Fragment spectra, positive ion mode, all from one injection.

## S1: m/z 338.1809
strong (>30%): 87.0442 [C4H7O2+] 130.0864 [C6H12NO2+] 146.0813 [C6H12NO3+] 306.1545 [C13H24NO7+]
medium (5-30%): 84.0446 [C4H6NO+] 84.0810 [C5H10N+] 85.0287 [C4H5O2+] 86.0967 [C5H12N+] 88.0759 [C4H10NO+] 98.0601 [C5H8NO+] 101.0597 [C5H9O2+] 104.0704 [C4H10NO2+] 110.0601 [C6H8NO+] 111.0442 [C6H7O2+] 116.0706 [C5H10NO2+] 128.0705 [C6H10NO2+] 129.1024 142.0863 [C7H12NO2+] 144.1019 [C7H14NO2+] 160.0970 [C7H14NO3+] 204.1232 [C9H18NO4+] 288.1438 [C13H22NO6+]
Interpretation: C14H28NO8+; most likely C14H27NO8 as [M+H]+. No structure assigned. Class: Organooxygen compounds. Retention time: 2.0 min.

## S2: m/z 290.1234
strong (>30%): 138.0550 [C7H8NO2+]
medium (5-30%): 84.0445 [C4H6NO+] 84.0809 [C5H10N+] 86.0965 [C5H12N+] 96.0445 [C5H6NO+] 98.0601 [C5H8NO+] 99.0442 [C5H7O2+] 111.0443 [C6H7O2+] 115.0754 [C6H11O2+] 116.0708 [C5H10NO2+] 126.0551 [C6H8NO2+] 129.1025 143.0708 [C7H11O3+] 144.0656 [C6H10NO3+] 159.1131 161.0812 [C7H13O4+] 168.0657 [C8H10NO3+] 186.0764 [C8H12NO4+]
weak (<5%): 104.0705 [C4H10NO2+] 129.0545 [C6H9O3+] 187.1075 198.1120
Interpretation: The ion is C12H20NO7+. Class: Organooxygen compounds. Retention time: 2.1 min.

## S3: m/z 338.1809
strong (>30%): 87.0442 [C4H7O2+] 130.0863 [C6H12NO2+] 146.0812 [C6H12NO3+] 306.1544 [C13H24NO7+]
medium (5-30%): 84.0445 [C4H6NO+] 85.0285 [C4H5O2+] 88.0758 [C4H10NO+] 98.0601 [C5H8NO+] 111.0442 [C6H7O2+] 128.0705 [C6H10NO2+] 142.0863 [C7H12NO2+] 160.0969 [C7H14NO3+] 172.0968 [C8H14NO3+] 204.1233 [C9H18NO4+] 256.1176 [C12H18NO5+] 274.1284 [C12H20NO6+] 288.1435 [C13H22NO6+]
weak (<5%): 84.0808 [C5H10N+] 86.0965 [C5H12N+] 94.0650 [C6H8N+] 114.0914 [C6H12NO+] 320.1199
Interpretation: C14H28NO8+; most likely C14H27NO8 as [M+H]+. No structure assigned. Retention time: 2.1 min.

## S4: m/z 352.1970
strong (>30%): 118.0863 [C5H12NO2+] 174.1126 [C8H16NO3+]
medium (5-30%): 84.0446 [C4H6NO+] 84.0810 [C5H10N+] 85.0286 [C4H5O2+] 86.0966 [C5H12N+] 88.0758 [C4H10NO+] 98.0601 [C5H8NO+] 112.0758 [C6H10NO+] 114.0913 [C6H12NO+] 116.0706 [C5H10NO2+] 125.0712 129.1020 130.0862 [C6H12NO2+] 132.1020 [C6H14NO2+] 136.0754 [C8H10NO+] 142.0863 [C7H12NO2+] 156.1019 [C8H14NO2+] 160.0970 [C7H14NO3+] 320.1702 [C14H26NO7+] 334.1363 335.1229
Interpretation: C15H30NO8+; most likely C15H29NO8 as [M+H]+. No structure assigned. Class: Organooxygen compounds. Retention time: 2.1 min.

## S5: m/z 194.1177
strong (>30%): 148.1122 [C10H14N+] 194.1177 [C11H16NO2+ precursor]
medium (5-30%): 131.0493 [C9H7O+] 135.0441 [C8H7O2+] 176.1071 [C11H14NO+]
weak (<5%): 102.0551 103.0543 [C8H7+] 107.0492 [C7H7O+] 121.0887 133.0888
Interpretation: C11H16NO2+; most likely C11H15NO2 as [M+H]+. No structure assigned. Class: Carboxylic acids and derivatives. Retention time: 2.1 min.
Structure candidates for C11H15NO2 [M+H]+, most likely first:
- N,N-Dimethyl-phenylalanine, CN(C)C(Cc1ccccc1)C(=O)O 0.35
- other 0.65

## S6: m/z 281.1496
strong (>30%): 281.1496 [C14H21N2O4+ precursor]
medium (5-30%): 245.1286 [C14H17N2O2+] 263.1389 [C14H19N2O3+]
weak (<5%): 84.0447 [C4H6NO+] 84.0810 [C5H10N+] 86.0966 [C5H12N+] 124.0754 127.0391 129.1022 [C6H13N2O+] 136.0621 136.0754 150.0551 [C8H8NO2+] 154.0497 162.0409 182.0809 [C9H12NO3+] 207.1130 219.1496 221.1287 [C12H17N2O2+] 235.1078 [C12H15N2O3+] 249.1236 263.1040 264.1190
Interpretation: The ion is C14H21N2O4+. Retention time: 2.1 min.
Structure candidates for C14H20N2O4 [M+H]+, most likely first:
- NCCCC(NC(Cc1ccccc1)C(=O)O)C(=O)O 0.16
- 2,5-bis(propylamino)terephthalic acid, CCCNc1cc(C(=O)O)c(NCCC)cc1C(=O)O 0.09
- other 0.75

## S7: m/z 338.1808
strong (>30%): 146.0813 [C6H12NO3+] 160.0970 [C7H14NO3+] 306.1547 [C13H24NO7+]
medium (5-30%): 82.0652 [C5H8N+] 84.0446 [C4H6NO+] 84.0808 [C5H10N+] 85.0286 [C4H5O2+] 86.0965 [C5H12N+] 87.0441 [C4H7O2+] 98.0601 [C5H8NO+] 100.0758 [C5H10NO+] 110.0603 [C6H8NO+] 111.0442 [C6H7O2+] 116.0706 [C5H10NO2+] 128.0707 [C6H10NO2+] 129.1024 130.0864 [C6H12NO2+] 142.0863 [C7H12NO2+] 144.1024 [C7H14NO2+] 288.1444 [C13H22NO6+] 320.1190 321.1088
Interpretation: C14H28NO8+; most likely C14H27NO8 as [M+H]+. No structure assigned. Class: Organooxygen compounds. Retention time: 2.2 min.

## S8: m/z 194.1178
strong (>30%): 194.1177 [C11H16NO2+ precursor]
medium (5-30%): 80.0497 [C5H6N+] 135.0440 [C8H7O2+] 148.1121 [C10H14N+] 176.1070 [C11H14NO+]
weak (<5%): 86.0965 [C5H12N+] 102.0549 103.0541 [C8H7+] 107.0494 [C7H7O+] 120.0807 [C8H10N+] 121.0886 [C8H11N+•] 131.0493 [C9H7O+] 134.0965 [C9H12N+] 136.0755 148.0753 [C9H10NO+] 149.0598 [C9H9O2+] 152.0707 [C8H10NO2+] 162.0552 162.0914 [C10H12NO+] 166.0865 [C9H12NO2+] 176.0706 176.1426
Interpretation: C11H16NO2+; most likely C11H15NO2 as [M+H]+. No structure assigned. Class: Carboxylic acids and derivatives. Retention time: 2.2 min.
Structure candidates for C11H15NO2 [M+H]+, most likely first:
- N,N-Dimethyl-phenylalanine, CN(C)C(Cc1ccccc1)C(=O)O 0.35
- other 0.65

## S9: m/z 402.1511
strong (>30%): 84.0445 [C4H6NO+] 102.0550 [C4H8NO2+] 130.0500 [C5H8NO3+] 144.0656 [C6H10NO3+] 255.0976 [C11H15N2O5+] 273.1080 [C11H17N2O6+]
medium (5-30%): 116.0707 [C5H10NO2+] 122.0600 [C7H8NO+] 150.0551 [C8H8NO2+] 168.0656 [C8H10NO3+] 182.0813 [C9H12NO3+] 195.0765 [C9H11N2O3+] 196.0606 [C9H10NO4+] 210.0759 [C10H12NO4+] 213.0873 [C9H13N2O4+] 227.1028 [C10H15N2O4+] 228.0866 [C10H14NO5+] 241.0822 [C10H13N2O5+] 259.0925 [C10H15N2O6+] 342.1301 [C14H20N3O7+] 356.1452 [C15H22N3O7+] 402.1484 [C16H24N3O9+ precursor]
Interpretation: The ion is C16H24N3O9+. Retention time: 2.4 min.

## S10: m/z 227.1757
strong (>30%): 227.1755 [C12H23N2O2+ precursor]
medium (5-30%): 96.0808 [C6H10N+] 114.0914 [C6H12NO+] 209.1650 [C12H21N2O+]
weak (<5%): 79.0544 [C6H7+] 84.0809 86.0965 93.0699 97.0651 [C6H9O+] 100.1121 [C6H14N+] 107.0854 113.1074 [C6H13N2+] 115.0754 141.1021 163.0752 167.0700 195.1113 209.0810
Interpretation: The ion is C12H23N2O2+. Retention time: 2.4 min.

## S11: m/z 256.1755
strong (>30%): 89.0597 [C4H9O2+ (piece *CCOCCO)] 133.0859 [C6H13O3+ (piece *CCOCCOCCO)] 239.1488 [C10H23O6+]
medium (5-30%): 151.0965 [C6H15O4+ (piece *OCCOCCOCCO)] 177.1121 [C8H17O4+ (piece *CCOCCOCCOCCO)]
weak (<5%): 107.0702 195.1227 [C8H19O5+ (piece *OCCOCCOCCOCCO)]
Interpretation: Best structure, with high confidence: pentaethylene glycol, OCCOCCOCCOCCOCCO (C10H22O6, [M+NH4]+). Class: Organooxygen compounds. Retention time: 2.4 min.
Structure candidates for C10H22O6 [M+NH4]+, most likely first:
- pentaethylene glycol, OCCOCCOCCOCCOCCO 0.91
- other 0.09

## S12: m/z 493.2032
strong (>30%): 138.0551 [C7H8NO2+] 168.0657 [C8H10NO3+] 186.0762 [C8H12NO4+] 204.0868 [C8H14NO5+]
medium (5-30%): 84.0446 [C4H6NO+] 126.0550 [C6H8NO2+] 144.0656 [C6H10NO3+]
weak (<5%): 96.0444 [C5H6NO+] 98.0600 290.1243
Interpretation: The ion is C20H33N2O12+. Class: Organooxygen compounds. Retention time: 2.4 min.

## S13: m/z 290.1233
strong (>30%): 138.0550 [C7H8NO2+]
medium (5-30%): 96.0444 [C5H6NO+] 98.0601 [C5H8NO+] 126.0550 [C6H8NO2+] 144.0656 [C6H10NO3+] 168.0656 [C8H10NO3+] 186.0762 [C8H12NO4+]
weak (<5%): 84.0445 [C4H6NO+] 99.0441 109.0285 173.1286
Interpretation: The ion is C12H20NO7+. Retention time: 2.5 min.
Structure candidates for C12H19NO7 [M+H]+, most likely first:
- C=C(C)C(=O)OC1OC(CO)C(O)C(O)C1NC(C)=O 0.13
- CC(=O)N(C(=O)C1CC1)C1C(O)OC(CO)C(O)C1O (in silico) 0.04
- C=C(C)C(=O)OCC1OC(O)C(NC(C)=O)C(O)C1O 0.03
- other 0.80

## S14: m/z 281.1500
strong (>30%): 281.1510 [C14H21N2O4+ precursor]
medium (5-30%): 84.0810 [C5H10N+] 147.0918 [C9H11N2+] 249.1239 [C13H17N2O3+] 263.1393 [C14H19N2O3+]
weak (<5%): 84.0445 [C4H6NO+] 86.0966 [C5H12N+] 120.0808 [C8H10N+] 121.0650 [C8H9O+] 124.0760 [C7H10NO+] 129.1023 [C6H13N2O+] 160.0785 165.1026 [C9H13N2O+] 166.0864 [C9H12NO2+] 218.1185 [C13H16NO2+] 231.1136 [C13H15N2O2+] 235.1086 [C12H15N2O3+] 235.1467 245.1297 246.1124 [C14H16NO3+] 263.1039 264.1231 [C14H18NO4+]
Interpretation: C14H21N2O4+; most likely C14H20N2O4 as [M+H]+. No structure assigned. Retention time: 2.7 min.

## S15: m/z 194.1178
strong (>30%): 194.1176 [C11H16NO2+ precursor]
medium (5-30%): 150.0915 [C9H12NO+] 151.0993 [C9H13NO+•] 176.1071 [C11H14NO+] 179.0942 [C10H13NO2+•]
weak (<5%): 84.0810 [C5H10N+] 86.0966 [C5H12N+] 100.0474 105.0698 [C8H9+] 120.0811 [C8H10N+] 134.0964 [C9H12N+] 135.0442 [C8H7O2+] 136.0759 [C8H10NO+] 144.1021 [C7H14NO2+] 147.0680 148.1115 [C10H14N+] 152.1070 [C9H14NO+] 161.1286 162.0556 162.0915 [C10H12NO+] 176.0699 178.0864 [C10H12NO2+]
Interpretation: C11H16NO2+; most likely C11H15NO2 as [M+H]+. No structure assigned. Retention time: 2.8 min.

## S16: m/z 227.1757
strong (>30%): 100.1120 [C6H14N+] 227.1753 [C12H23N2O2+ precursor]
medium (5-30%): 209.1648 [C12H21N2O+]
weak (<5%): 83.0856 [C6H11+]
Interpretation: The ion is C12H23N2O2+. Retention time: 2.8 min.

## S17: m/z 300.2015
strong (>30%): 89.0598 [C4H9O2+ (piece *CCOCCO)] 133.0860 [C6H13O3+ (piece *CCOCCOCCO)] 283.1750 [C12H27O7+]
medium (5-30%): 177.1123
weak (<5%): 107.0704 195.1229 [C8H19O5+ (piece *OCCOCCOCCOCCO)] 227.0851 239.1490 [C10H23O6+ (piece *OCCOCCOCCOCCOCCO)]
Interpretation: Best structure, with high confidence: Hexaethylene glycol, OCCOCCOCCOCCOCCOCCO (C12H26O7, [M+NH4]+). Class: Organooxygen compounds. Retention time: 2.8 min.
Structure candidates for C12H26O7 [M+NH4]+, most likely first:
- Hexaethylene glycol, OCCOCCOCCOCCOCCOCCO 0.95
- other 0.05

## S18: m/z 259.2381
strong (>30%): 241.2276 [C14H29N2O+] 259.2379 [C14H31N2O2+ precursor]
medium (5-30%): 86.0965 [C5H12N+] 128.1070 [C7H14NO+] 182.1904 [C12H24N+]
weak (<5%): 84.0809 [C5H10N+] 97.1011 98.0965 114.1277 129.0547 145.1335 [C7H17N2O+] 146.0812 147.0653 157.1336 200.2010 [C12H26NO+] 217.1184
Interpretation: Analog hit: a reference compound | CC(=O)NCCCCCNC(C)CO | [M+H]+ | delta +56.0626 | +C4H8. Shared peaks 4, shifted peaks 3. Formula C14H30N2O2, [M+H]+. The link is tentative. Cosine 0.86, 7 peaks. Retention time: 2.8 min.

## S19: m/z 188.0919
strong (>30%): 114.0550 [C5H8NO2+] 128.0706 [C6H10NO2+] 146.0812 [C6H12NO3+] 156.0655 [C7H10NO3+]
medium (5-30%): 86.0601 [C4H8NO+] 96.0444 [C5H6NO+] 188.0918 [C8H14NO4+ precursor]
weak (<5%): 82.0289 [C4H4NO+] 98.0601 129.0546 142.0499
Interpretation: C8H14NO4+; most likely C8H13NO4 as [M+H]+. No structure assigned. Retention time: 2.9 min.
Structure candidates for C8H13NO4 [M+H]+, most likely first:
- methyl (2S,4R)-1-acetyl-4-hydroxypyrrolidine-2-carboxylate, COC(=O)C1CC(O)CN1C(C)=O 0.09
- methyl (Z)-2-acetamido-4-methoxybut-2-enoate, COCC=C(NC(C)=O)C(=O)OC 0.06
- other 0.85

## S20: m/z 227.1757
strong (>30%): 100.1121 [C6H14N+] 209.1651 [C12H21N2O+] 227.1756 [C12H23N2O2+ precursor]
weak (<5%): 83.0857 [C6H11+]
Interpretation: The ion is C12H23N2O2+. Retention time: 2.9 min.

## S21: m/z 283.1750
strong (>30%): 89.0598 [C4H9O2+ (piece *CCOCCO)] 133.0860 [C6H13O3+ (piece *CCOCCOCCO)]
medium (5-30%): 177.1124 [C8H17O4+ (piece *CCOCCOCCOCCO)] 283.1731 [C12H27O7+ precursor]
weak (<5%): 87.0443 [C4H7O2+]
Interpretation: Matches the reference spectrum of Hexaethylene glycol. Formula C12H26O7, ion [M+H]+, structure OCCOCCOCCOCCOCCOCCO. (Organic oxygen compounds / Organooxygen compounds). Retention time: 2.9 min.

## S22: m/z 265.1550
strong (>30%): 247.1444 [C14H19N2O2+] 265.1565 [C14H21N2O3+ precursor]
medium (5-30%): 86.0966 [C5H12N+] 120.0810 [C8H10N+] 219.1498 [C13H19N2O+] 247.1098
weak (<5%): 84.0810 [C5H10N+] 102.0551 [C4H8NO2+] 104.0528 110.0715 129.1024 [C6H13N2O+] 138.1027 170.0928 174.0913 [C11H12NO+] 203.1192 206.1180 [C12H16NO2+] 219.1145 220.0965 [C12H14NO3+] 229.1361 233.0944 233.1284 [C13H17N2O2+] 248.1284 [C14H18NO3+]
Interpretation: C14H21N2O3+; most likely C14H20N2O3 as [M+H]+. No structure assigned. Class: Carboxylic acids and derivatives. Retention time: 3.0 min.

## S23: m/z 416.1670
strong (>30%): 84.0445 [C4H6NO+] 144.0656 [C6H10NO3+]
medium (5-30%): 102.0550 [C4H8NO2+] 116.0707 [C5H10NO2+] 122.0601 [C7H8NO+] 130.0500 [C5H8NO3+] 150.0551 [C8H8NO2+] 168.0656 [C8H10NO3+] 182.0813 [C9H12NO3+] 195.0765 [C9H11N2O3+] 209.0922 [C10H13N2O3+] 210.0761 [C10H12NO4+] 213.0872 [C9H13N2O4+] 227.1029 [C10H15N2O4+] 228.0868 [C10H14NO5+] 255.0975 [C11H15N2O5+] 269.1132 [C12H17N2O5+] 273.1080 [C11H17N2O6+] 356.1455 [C15H22N3O7+] 416.1647 [C17H26N3O9+ precursor]
weak (<5%): 196.0605 287.1236
Interpretation: Level 4: C17H25N3O9 | [M+H]+. Retention time: 3.1 min.

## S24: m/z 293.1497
strong (>30%): 293.1503 [C15H21N2O4+ precursor]
medium (5-30%): 130.0864 [C6H12NO2+] 133.0319 136.0758 [C8H10NO+] 261.1237 [C14H17N2O3+] 275.1389 [C15H19N2O3+]
weak (<5%): 84.0810 [C5H10N+] 86.0966 [C5H12N+] 97.0648 [C6H9O+] 102.0551 [C4H8NO2+] 120.0807 [C8H10N+] 129.1022 [C6H13N2O+] 144.0118 162.0921 [C10H12NO+] 164.0737 206.1043 [C11H14N2O2+•] 215.1208 233.1300 247.1468 261.0886 275.1047 276.1230 [C15H18NO4+]
Interpretation: C15H21N2O4+; most likely C15H20N2O4 as [M+H]+. No structure assigned. Retention time: 3.1 min.

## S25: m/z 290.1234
strong (>30%): 99.0441 [C5H7O2+] 138.0551 [C7H8NO2+]
medium (5-30%): 84.0446 [C4H6NO+] 84.0810 [C5H10N+] 86.0966 [C5H12N+] 96.0447 [C5H6NO+] 98.0601 [C5H8NO+] 120.0808 [C8H10N+] 126.0552 [C6H8NO2+] 129.1023 142.0864 [C7H12NO2+] 143.0701 [C7H11O3+] 144.0656 [C6H10NO3+] 152.0706 [C8H10NO2+] 161.0813 [C7H13O4+] 168.0657 [C8H10NO3+] 184.0977 [C9H14NO3+] 186.0761 [C8H12NO4+] 216.1227 [C10H18NO4+] 230.1185 247.1810 272.1660
Interpretation: Best ion formula, uncertain: C12H20NO7+. Retention time: 3.1 min.

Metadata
Source given for the study: environmental samples
Instrument: Q Exactive
Study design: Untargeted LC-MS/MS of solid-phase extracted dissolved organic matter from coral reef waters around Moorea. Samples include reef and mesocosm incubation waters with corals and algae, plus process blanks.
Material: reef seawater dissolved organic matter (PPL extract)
Setting: coral reef, Moorea
Extract: solid-phase extraction (PPL)
Title: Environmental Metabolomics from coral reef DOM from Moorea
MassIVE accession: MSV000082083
